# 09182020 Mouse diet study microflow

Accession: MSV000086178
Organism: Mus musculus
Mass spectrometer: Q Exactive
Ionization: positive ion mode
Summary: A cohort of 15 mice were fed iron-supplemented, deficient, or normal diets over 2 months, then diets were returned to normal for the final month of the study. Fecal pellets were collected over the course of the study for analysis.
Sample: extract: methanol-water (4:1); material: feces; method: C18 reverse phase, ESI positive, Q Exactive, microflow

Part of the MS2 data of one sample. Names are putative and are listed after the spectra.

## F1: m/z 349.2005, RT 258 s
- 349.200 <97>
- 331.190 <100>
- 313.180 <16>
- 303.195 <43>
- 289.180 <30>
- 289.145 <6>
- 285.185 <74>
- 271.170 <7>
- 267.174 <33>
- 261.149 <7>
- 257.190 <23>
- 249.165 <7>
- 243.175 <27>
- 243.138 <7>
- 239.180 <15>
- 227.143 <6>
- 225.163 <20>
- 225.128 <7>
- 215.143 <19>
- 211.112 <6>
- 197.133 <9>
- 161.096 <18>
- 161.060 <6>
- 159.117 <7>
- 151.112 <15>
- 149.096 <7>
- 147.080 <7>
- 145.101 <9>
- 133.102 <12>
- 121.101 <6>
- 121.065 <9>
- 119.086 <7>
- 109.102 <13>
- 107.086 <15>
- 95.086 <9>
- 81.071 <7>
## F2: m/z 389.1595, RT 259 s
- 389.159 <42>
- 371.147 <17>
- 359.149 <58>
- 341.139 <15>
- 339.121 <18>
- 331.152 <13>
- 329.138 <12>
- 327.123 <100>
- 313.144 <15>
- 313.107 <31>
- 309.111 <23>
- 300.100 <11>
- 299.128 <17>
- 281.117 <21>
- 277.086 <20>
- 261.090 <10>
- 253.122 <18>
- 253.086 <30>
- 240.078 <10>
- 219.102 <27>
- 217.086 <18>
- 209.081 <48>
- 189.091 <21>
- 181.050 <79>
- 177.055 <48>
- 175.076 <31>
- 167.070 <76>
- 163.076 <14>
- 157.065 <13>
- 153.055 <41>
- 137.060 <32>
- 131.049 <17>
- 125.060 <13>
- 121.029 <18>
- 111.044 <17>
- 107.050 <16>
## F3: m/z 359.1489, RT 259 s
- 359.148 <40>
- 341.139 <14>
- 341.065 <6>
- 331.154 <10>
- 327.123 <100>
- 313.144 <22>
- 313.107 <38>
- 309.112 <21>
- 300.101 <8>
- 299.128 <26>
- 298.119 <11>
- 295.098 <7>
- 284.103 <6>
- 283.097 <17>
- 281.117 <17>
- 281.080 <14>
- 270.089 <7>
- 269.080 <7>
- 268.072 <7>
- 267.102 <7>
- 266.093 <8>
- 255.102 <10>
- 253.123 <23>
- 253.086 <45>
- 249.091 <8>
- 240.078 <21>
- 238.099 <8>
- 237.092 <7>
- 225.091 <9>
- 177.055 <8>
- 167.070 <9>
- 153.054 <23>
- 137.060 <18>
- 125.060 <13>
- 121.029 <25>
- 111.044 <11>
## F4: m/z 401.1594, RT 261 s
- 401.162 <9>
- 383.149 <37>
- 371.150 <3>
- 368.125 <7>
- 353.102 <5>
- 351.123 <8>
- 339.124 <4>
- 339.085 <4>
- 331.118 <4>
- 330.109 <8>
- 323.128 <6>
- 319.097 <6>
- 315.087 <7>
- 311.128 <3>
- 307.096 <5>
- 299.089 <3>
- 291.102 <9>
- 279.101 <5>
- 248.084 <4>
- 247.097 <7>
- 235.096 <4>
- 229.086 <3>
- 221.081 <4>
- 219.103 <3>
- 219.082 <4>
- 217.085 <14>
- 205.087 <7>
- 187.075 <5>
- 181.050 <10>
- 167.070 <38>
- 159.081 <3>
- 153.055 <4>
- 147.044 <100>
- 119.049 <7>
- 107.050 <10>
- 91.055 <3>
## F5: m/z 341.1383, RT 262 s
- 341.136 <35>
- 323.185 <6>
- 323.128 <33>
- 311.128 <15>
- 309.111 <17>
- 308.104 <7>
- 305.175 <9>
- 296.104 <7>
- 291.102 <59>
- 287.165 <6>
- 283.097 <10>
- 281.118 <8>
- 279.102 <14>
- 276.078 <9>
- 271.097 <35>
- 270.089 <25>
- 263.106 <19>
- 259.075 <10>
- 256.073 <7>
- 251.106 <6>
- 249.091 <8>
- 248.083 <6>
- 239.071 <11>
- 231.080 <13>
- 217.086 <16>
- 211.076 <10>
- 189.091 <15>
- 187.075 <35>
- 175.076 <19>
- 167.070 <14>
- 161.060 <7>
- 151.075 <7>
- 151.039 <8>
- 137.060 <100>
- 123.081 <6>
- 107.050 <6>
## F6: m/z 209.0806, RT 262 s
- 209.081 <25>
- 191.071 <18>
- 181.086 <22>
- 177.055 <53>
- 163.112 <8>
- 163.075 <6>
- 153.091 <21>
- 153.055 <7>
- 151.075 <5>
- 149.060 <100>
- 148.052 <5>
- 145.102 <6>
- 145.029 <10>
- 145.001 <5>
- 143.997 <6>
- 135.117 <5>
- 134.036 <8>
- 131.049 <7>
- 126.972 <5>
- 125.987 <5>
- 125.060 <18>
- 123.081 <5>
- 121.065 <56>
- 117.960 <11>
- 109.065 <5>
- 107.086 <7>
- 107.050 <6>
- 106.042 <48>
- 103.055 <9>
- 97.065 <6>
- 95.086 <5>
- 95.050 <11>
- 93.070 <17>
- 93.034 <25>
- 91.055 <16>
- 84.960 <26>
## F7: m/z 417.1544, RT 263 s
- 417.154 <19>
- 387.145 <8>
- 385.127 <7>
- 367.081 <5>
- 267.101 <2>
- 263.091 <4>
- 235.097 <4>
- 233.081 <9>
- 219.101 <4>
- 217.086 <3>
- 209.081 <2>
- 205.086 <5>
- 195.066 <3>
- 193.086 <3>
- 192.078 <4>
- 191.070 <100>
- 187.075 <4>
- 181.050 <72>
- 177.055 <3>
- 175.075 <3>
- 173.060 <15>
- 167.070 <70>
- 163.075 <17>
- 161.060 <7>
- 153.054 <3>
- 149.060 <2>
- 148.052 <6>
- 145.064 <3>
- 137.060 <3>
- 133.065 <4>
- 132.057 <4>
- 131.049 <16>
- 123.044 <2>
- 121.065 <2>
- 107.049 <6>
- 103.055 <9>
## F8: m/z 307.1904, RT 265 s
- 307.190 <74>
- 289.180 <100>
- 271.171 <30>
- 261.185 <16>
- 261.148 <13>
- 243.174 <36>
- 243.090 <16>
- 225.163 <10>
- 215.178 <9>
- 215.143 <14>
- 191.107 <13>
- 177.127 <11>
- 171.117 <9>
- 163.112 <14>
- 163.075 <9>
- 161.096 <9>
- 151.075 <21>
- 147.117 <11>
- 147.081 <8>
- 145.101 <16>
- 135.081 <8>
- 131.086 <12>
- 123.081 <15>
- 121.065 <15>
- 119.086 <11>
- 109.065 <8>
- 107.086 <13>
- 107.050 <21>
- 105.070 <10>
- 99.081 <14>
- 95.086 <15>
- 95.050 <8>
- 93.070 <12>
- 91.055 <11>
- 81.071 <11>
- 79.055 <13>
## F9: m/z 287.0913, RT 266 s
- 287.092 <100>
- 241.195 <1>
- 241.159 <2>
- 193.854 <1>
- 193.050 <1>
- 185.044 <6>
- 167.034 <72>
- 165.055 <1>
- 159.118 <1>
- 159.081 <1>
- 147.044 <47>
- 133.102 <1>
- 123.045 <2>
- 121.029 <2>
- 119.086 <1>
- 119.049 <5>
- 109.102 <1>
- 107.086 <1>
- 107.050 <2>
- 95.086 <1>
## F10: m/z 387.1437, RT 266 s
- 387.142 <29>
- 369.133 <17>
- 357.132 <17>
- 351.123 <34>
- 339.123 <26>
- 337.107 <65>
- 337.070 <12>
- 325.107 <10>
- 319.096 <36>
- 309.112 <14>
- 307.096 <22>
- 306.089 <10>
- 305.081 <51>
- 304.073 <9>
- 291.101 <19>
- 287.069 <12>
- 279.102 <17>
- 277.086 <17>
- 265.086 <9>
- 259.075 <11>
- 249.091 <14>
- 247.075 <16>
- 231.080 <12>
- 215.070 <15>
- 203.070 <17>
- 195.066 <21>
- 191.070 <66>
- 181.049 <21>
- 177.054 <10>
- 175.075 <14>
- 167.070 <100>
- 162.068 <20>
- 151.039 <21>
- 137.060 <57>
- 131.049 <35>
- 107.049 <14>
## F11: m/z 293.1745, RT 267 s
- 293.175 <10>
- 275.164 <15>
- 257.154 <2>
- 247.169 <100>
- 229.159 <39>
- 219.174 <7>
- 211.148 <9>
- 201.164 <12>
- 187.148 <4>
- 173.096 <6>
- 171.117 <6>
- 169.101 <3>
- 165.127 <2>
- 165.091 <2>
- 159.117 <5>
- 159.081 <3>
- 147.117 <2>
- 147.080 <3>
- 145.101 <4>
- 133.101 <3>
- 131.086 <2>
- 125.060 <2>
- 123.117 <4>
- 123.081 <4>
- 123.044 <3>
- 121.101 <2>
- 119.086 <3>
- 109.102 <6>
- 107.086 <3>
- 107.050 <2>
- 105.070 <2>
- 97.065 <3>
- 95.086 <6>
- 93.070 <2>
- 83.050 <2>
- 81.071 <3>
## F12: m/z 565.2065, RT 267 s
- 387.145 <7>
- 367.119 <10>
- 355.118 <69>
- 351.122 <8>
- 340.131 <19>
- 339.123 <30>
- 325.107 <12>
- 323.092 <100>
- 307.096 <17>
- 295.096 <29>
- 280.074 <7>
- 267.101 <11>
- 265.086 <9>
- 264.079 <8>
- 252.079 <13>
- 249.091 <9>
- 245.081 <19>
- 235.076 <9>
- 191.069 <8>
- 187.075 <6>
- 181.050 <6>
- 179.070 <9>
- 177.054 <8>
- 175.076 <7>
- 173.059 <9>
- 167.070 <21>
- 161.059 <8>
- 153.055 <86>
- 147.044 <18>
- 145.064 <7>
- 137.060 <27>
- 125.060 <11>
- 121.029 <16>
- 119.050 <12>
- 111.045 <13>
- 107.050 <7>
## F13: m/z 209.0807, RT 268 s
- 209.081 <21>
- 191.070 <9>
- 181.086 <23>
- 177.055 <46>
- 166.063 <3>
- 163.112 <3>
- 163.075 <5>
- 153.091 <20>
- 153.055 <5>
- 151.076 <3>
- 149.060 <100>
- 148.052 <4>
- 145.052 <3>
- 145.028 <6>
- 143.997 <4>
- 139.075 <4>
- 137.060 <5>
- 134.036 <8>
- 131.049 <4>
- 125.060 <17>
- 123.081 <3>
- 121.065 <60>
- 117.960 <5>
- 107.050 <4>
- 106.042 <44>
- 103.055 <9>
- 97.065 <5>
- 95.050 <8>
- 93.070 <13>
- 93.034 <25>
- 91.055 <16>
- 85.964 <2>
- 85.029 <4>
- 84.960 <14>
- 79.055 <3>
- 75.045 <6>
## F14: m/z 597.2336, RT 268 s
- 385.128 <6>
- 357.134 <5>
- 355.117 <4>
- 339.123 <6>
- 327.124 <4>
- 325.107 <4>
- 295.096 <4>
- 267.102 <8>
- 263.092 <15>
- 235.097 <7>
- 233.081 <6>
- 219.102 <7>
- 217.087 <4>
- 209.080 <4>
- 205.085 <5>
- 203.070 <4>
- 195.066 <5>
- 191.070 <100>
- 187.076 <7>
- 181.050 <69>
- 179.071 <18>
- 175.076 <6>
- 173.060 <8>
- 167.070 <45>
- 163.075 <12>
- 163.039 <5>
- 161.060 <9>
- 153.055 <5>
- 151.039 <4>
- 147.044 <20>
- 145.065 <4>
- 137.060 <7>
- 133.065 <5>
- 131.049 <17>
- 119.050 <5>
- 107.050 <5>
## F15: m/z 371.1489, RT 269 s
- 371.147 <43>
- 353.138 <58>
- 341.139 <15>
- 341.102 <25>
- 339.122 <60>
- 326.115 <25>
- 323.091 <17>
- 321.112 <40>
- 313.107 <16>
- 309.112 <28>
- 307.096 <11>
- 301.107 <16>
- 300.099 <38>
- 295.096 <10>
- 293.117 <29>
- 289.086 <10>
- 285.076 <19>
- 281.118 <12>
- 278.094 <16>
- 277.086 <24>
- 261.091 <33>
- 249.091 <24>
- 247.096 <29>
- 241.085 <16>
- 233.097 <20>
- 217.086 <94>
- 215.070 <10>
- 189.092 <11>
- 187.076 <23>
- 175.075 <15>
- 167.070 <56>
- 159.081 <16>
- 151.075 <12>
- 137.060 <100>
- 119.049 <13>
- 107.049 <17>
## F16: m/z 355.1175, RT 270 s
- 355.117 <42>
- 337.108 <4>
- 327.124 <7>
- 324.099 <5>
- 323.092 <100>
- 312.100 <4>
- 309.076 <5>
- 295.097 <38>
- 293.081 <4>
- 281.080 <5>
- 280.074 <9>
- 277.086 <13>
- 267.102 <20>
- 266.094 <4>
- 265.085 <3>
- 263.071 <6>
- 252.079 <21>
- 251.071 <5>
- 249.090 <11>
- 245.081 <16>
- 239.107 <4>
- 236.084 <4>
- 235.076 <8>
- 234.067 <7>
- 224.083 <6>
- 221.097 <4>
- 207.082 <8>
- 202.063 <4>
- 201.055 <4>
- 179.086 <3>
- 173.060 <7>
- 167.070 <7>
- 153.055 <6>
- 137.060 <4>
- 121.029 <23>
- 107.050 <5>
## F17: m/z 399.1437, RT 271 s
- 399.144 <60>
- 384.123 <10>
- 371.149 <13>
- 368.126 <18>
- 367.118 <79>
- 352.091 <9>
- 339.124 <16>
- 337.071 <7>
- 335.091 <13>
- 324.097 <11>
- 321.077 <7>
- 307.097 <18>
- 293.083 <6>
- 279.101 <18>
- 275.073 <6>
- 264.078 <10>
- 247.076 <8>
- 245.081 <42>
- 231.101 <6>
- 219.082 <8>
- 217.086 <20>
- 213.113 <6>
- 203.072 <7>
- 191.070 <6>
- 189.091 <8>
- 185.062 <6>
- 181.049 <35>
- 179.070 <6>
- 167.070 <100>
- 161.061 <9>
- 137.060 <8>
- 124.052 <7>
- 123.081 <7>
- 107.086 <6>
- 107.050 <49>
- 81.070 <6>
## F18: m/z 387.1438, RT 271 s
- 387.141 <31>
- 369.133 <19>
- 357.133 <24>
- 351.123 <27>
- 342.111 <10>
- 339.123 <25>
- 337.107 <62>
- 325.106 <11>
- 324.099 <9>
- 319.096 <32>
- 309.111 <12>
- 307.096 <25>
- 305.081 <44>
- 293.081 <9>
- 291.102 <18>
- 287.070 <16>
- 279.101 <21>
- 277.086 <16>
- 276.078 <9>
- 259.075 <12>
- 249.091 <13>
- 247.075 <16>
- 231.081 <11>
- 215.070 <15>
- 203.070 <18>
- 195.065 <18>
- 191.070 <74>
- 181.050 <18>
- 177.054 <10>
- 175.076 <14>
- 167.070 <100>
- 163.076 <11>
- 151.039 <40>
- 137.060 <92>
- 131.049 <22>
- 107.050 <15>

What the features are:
F1 (349.2005): Ion C20H29O5+, likely [M+H]+ of C20H28O5; structure open.
F2 (389.1595): Fragment formulas: 327.123 C19H19O5+, 181.050 C9H9O4+, 167.070 C9H11O3+. The ion is C21H25O7+. (p = 0.99)
F3 (359.1489): The ion is C20H23O6+.
F4 (401.1594): The ion is C22H25O7+.
F5 (341.1383): The ion is C20H21O5+.
F6 (209.0806): Assigned ions: 181.086 C10H13O3+, 177.055 C10H9O3+, 153.091 C9H13O2+, 149.060 C9H9O2+, 121.065 C8H9O+, 93.034 C6H5O+. The ion is C11H13O4+. (p = 1.00)
F7 (417.1544): Fragment formulas: 191.070 C11H11O3+, 181.050 C9H9O4+, 173.060 C11H9O2+, 167.070 C9H11O3+, 163.075 C10H11O2+, 131.049 C9H7O+. The ion is C22H25O8+. (p = 1.00)
F8 (307.1904): The ion is C18H27O4+.
F9 (287.0913): Sakuranetin, COc1cc(O)c2c(c1)OC(c1ccc(O)cc1)CC2=O or a close isomer (C16H14O5, [M+H]+). Class: Flavonoids.
Chance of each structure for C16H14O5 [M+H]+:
- Sakuranetin, COc1cc(O)c2c(c1)OC(c1ccc(O)cc1)CC2=O, p=37%
- something else, p=63%
F10 (387.1437): Assigned ions: 191.070 C11H11O3+, 167.070 C9H11O3+. The ion is C21H23O7+. (p = 1.00)
F11 (293.1745): The ion is C17H25O4+.
F12 (565.2065): Ion C31H33O10+, likely [M+H]+ of C31H32O10; structure open. (p = 0.79)
F13 (209.0807): The ion is C11H13O4+. (p = 1.00)
F14 (597.2336): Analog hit: HDPP-syringaresinol | COc1cc(C(=O)C(CO)Oc2c(OC)cc(C3OCC4C(c5cc(OC)c(O)c(OC)c5)OCC34)cc2OC)cc(OC)c1O | [M+H]+ | delta -46.0055 | -CH2O2. Likely C32H36O11, observed as [M+H]+. Treat the relationship as a lead only.
F15 (371.1489): The ion is C21H23O6+.
F16 (355.1175): The ion is C20H19O6+.
F17 (399.1437): The ion is C22H23O7+.
Chance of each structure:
- COc1cc(C=C2C(=O)OCC2Cc2cc(OC)c(O)c(OC)c2)cc(OC)c1O as [M+H-H2O]+ (in silico), p=8%
- Ciwujiatone, COc1cc(C(=O)C2COC(c3cc(OC)c(O)c(OC)c3)C2CO)cc(OC)c1O as [M+H-2H2O]+, p=7%
- something else, p=85%
F18 (387.1438): The ion is C21H23O7+.
